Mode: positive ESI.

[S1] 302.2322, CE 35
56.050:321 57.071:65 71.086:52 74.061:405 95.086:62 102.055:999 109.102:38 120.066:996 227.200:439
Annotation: Fragment formulas: 120.066 C4H10NO3+, 102.055 C4H8NO2+. C16H32NO4+; most likely C16H31NO4 as [M+H]+. No structure assigned. Likely class: Carboxylic acids and derivatives. Estimated probability 0.99.
Structure candidates for C16H31NO4 [M+H]+, most likely first: 2-[dodecanoyl(2-hydroxyethyl)amino]acetic acid, CCCCCCCCCCCC(=O)N(CCO)CC(=O)O, p=0.39; Thr-C12:0, CCCCCCCCCCCC(=O)NC(C(=O)O)C(C)O, p=0.09; none of these, p=0.52

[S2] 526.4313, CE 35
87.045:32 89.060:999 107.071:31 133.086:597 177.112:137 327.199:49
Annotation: C27H60NO8+; most likely C27H56O8 as [M+NH4]+. No structure assigned. Likely class: Organooxygen compounds. Estimated probability 0.98.
Structure candidates for C27H56O8 [M+NH4]+, most likely first: CCCCCCCCCCCCCOCCOCCOCCOCCOCCOCCOCCO, p=0.19; CCCCCCCCCCCC(C)OCCOCCOCCOCCOCCOCCOCCO (in silico), p=0.10; none of these, p=0.71

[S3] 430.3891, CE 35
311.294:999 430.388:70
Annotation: Composition C25H52NO4+; not identified further. Likely class: Fatty Acyls. Estimated probability 0.93.

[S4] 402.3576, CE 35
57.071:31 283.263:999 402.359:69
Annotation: Composition C23H48NO4+; not identified further. Estimated probability 0.99.
Structure candidates for C23H48NO4 [M]+, most likely first: 2-hexadecanoyloxyethyl-bis(2-hydroxyethyl)-methylazanium, CCCCCCCCCCCCCCCC(=O)OCC[N+](C)(CCO)CCO, p=0.37; none of these, p=0.63

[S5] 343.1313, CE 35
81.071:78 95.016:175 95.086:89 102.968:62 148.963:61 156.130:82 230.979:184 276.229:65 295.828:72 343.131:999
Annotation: No annotation.

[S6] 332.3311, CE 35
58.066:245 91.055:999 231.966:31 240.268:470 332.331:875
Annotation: Fragment formulas: 240.268 C16H34N+, 91.055 C7H7+, 58.066 C3H8N+. [M]+ of C23H42N: Benzyl-dimethyl-tetradecylammonium, CCCCCCCCCCCCCC[N+](C)(C)Cc1ccccc1, or an isomer much like it. Likely class: Benzene and substituted derivatives. Estimated probability 0.96.
Structure candidates for C23H42N [M]+, most likely first: Benzyl-dimethyl-tetradecylammonium, CCCCCCCCCCCCCC[N+](C)(C)Cc1ccccc1, p=0.96; none of these, p=0.04

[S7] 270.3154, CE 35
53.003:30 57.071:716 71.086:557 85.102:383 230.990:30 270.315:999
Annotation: Main product ions: 85.102 C6H13+, 71.086 C5H11+, 57.071 C4H9+. Composition C18H40N+; not identified further. Estimated probability 1.00.

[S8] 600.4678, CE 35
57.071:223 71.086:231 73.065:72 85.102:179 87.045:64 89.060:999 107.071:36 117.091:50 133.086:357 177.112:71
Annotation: Main product ions: 133.086 C6H13O3+, 89.060 C4H9O2+, 85.102 C6H13+, 73.065 C4H9O+, 71.086 C5H11+, 57.071 C4H9+. [M+NH4]+ of Polidocanol (C30H62O10); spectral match. CCCCCCCCCCCCOCCOCCOCCOCCOCCOCCOCCOCCOCCO The spectrum does not place double bonds or branches.

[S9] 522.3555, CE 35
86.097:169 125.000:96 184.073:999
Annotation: Composition C26H53NO7P+; not identified further. Likely class: Glycerophospholipids. Estimated probability 1.00.

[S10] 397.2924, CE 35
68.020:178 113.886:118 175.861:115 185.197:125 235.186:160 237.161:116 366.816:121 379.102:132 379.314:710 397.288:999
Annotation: No annotation.

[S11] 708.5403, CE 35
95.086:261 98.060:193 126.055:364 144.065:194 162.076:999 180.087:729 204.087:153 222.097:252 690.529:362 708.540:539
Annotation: Assigned ions: 180.087 C6H14NO5+, 162.076 C6H12NO4+, 126.055 C6H8NO2+. Level 3: C41H73NO8 | [M+H]+ | Bacteriohopanetetrol carbapseudopentose ether or isomer | CC(CCC(O)C(O)C(O)COC1C(N)C(O)C(O)C1(O)CO)C1CCC2(C)C1CCC1(C)C2CCC2C3(C)CCCC(C)(C)C3CCC21C.

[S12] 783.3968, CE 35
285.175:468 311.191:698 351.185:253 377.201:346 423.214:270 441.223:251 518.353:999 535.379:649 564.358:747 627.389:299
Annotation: Unknown.

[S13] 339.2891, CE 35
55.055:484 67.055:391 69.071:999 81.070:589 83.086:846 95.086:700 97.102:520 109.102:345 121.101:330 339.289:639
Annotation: Fragment formulas: 97.102 C7H13+, 95.086 C7H11+, 83.086 C6H11+, 81.070 C6H9+, 69.071 C5H9+, 55.055 C4H7+. C21H39O3+; most likely C21H40O4 as [M+H-H2O]+. No structure assigned. Likely class: Glycerolipids. Estimated probability 0.97.

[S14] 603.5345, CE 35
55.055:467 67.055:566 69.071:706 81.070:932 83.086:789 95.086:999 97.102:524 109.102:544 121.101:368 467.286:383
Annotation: Fragments: 95.086 C7H11+, 83.086 C6H11+, 81.070 C6H9+, 69.071 C5H9+. C39H71O4+; most likely C39H72O5 as [M+H-H2O]+. No structure assigned. Estimated probability 0.93.

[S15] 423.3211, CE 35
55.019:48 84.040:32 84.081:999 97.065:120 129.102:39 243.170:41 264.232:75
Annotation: Composition C24H43N2O4+; not identified further. Estimated probability 0.91.

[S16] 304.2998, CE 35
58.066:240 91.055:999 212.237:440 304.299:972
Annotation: Fragment formulas: 212.237 C14H30N+, 91.055 C7H7+. [M]+ of C21H38N: Benzododecinium, CCCCCCCCCCCC[N+](C)(C)Cc1ccccc1, or an isomer much like it. Likely class: Benzene and substituted derivatives. Estimated probability 0.96.
Structure candidates for C21H38N [M]+, most likely first: Benzododecinium, CCCCCCCCCCCC[N+](C)(C)Cc1ccccc1, p=0.96; none of these, p=0.04

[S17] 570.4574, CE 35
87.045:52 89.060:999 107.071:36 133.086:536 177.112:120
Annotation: Fragments: 177.112 C8H17O4+, 133.086 C6H13O3+, 89.060 C4H9O2+. C29H64NO9+; most likely C29H60O9 as [M+NH4]+. No structure assigned. Likely class: Organooxygen compounds. Estimated probability 0.94.
Structure candidates for C29H60O9 [M+NH4]+, most likely first: CCCCCCCCCCCC(C)OCCOCCOCCOCCOCCOCCOCCOCCO, p=0.26; CCCCCCCCCCCCCOCCOCCOCCOCCOCCOCCOCCOCCO, p=0.14; CCCCCCCCCCC(CC)OCCOCCOCCOCCOCCOCCOCCOCCO (in silico), p=0.04; CCCCCCC(CCCCCC)OCCOCCOCCOCCOCCOCCOCCOCCO (in silico), p=0.03; none of these, p=0.53

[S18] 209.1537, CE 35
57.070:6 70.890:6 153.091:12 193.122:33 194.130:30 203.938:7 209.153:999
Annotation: Fragments: 193.122 C12H17O2+, 153.091 C9H13O2+, 57.070 C4H9+. C13H21O2+; most likely C13H20O2 as [M+H]+. No structure assigned. Likely class: Pyrans. Estimated probability 0.90.
Structure candidates for C13H20O2 [M+H]+, most likely first: 2,6-ditert-butylpyran-4-one, CC(C)(C)c1cc(=O)cc(C(C)(C)C)o1, p=0.18; none of these, p=0.82

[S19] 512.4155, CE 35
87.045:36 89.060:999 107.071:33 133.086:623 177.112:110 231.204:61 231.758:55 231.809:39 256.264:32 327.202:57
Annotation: Assigned ions: 327.202 C14H31O8+, 177.112 C8H17O4+, 133.086 C6H13O3+, 89.060 C4H9O2+. C26H58NO8+; most likely C26H54O8 as [M+NH4]+. No structure assigned. Likely class: Organooxygen compounds. Estimated probability 0.92.
Structure candidates for C26H54O8 [M+NH4]+, most likely first: Dodecylheptaglycol, CCCCCCCCCCCCOCCOCCOCCOCCOCCOCCOCCO, p=0.30; CCCCCCCCCCC(C)OCCOCCOCCOCCOCCOCCOCCO (in silico), p=0.05; none of these, p=0.65

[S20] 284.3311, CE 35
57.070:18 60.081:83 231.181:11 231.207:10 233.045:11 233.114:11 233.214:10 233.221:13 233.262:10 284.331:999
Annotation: Main product ions: 60.081 C3H10N+, 57.070 C4H9+. Composition C19H42N+; not identified further. Likely class: Organonitrogen compounds. Estimated probability 0.98.
